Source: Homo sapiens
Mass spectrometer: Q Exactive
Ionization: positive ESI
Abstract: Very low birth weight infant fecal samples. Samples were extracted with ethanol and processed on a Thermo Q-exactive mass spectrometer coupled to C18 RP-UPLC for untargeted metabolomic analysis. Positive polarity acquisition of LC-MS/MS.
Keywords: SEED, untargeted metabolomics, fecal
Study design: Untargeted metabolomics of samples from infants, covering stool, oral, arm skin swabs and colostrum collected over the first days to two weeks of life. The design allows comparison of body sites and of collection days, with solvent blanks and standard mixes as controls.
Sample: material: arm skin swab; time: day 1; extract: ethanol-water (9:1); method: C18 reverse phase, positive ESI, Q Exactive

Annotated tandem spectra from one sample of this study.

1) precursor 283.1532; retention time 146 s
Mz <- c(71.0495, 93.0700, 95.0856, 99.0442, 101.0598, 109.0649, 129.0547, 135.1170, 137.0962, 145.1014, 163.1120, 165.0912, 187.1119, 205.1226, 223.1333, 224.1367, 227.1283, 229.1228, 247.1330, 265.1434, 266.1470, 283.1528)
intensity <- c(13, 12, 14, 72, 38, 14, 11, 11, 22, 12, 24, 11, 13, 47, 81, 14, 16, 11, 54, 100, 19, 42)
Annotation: Ion formula C15H23O5+; adduct and structure open.

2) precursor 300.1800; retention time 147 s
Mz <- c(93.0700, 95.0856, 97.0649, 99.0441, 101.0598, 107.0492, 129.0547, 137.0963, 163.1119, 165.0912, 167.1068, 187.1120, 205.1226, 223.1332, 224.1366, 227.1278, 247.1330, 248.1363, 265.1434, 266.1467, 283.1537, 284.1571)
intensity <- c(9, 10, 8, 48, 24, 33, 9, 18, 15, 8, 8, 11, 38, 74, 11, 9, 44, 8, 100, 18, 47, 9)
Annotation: Ion C15H26NO5+, likely [M+NH4]+ of C15H22O5; structure open.

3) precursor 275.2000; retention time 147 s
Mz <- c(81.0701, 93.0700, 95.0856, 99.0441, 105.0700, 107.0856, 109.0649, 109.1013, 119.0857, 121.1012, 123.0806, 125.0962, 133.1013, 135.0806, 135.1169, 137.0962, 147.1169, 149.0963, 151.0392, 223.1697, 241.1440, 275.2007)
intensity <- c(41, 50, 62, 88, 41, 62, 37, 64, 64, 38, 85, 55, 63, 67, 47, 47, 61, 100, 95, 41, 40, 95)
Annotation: Ion formula C18H27O2+; adduct and structure open.

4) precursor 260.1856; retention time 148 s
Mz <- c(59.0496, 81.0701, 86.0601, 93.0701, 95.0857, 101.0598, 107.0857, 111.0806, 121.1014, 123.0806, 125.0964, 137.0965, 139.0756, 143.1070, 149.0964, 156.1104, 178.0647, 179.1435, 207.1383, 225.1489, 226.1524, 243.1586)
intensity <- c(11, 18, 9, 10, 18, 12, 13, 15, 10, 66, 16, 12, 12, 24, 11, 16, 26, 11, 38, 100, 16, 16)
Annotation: Ion C13H26NO4+, likely [M+NH4]+ of C13H22O4; structure open.
Ranked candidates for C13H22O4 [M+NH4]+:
  7% CC1(C)OC2(C)CCC1(O)OC21CCCCO1
  7% CC1OC2(C)CC3OCCCC3OC2CC1O
  86% other

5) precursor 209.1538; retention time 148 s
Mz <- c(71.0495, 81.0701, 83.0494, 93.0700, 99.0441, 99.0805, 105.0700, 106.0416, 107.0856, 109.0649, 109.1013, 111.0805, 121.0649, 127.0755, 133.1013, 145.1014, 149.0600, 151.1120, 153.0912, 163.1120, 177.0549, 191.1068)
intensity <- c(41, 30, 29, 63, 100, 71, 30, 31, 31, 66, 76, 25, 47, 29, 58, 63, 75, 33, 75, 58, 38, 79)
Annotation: Ion C13H21O2+, likely [M+H]+ of C13H20O2; structure open.
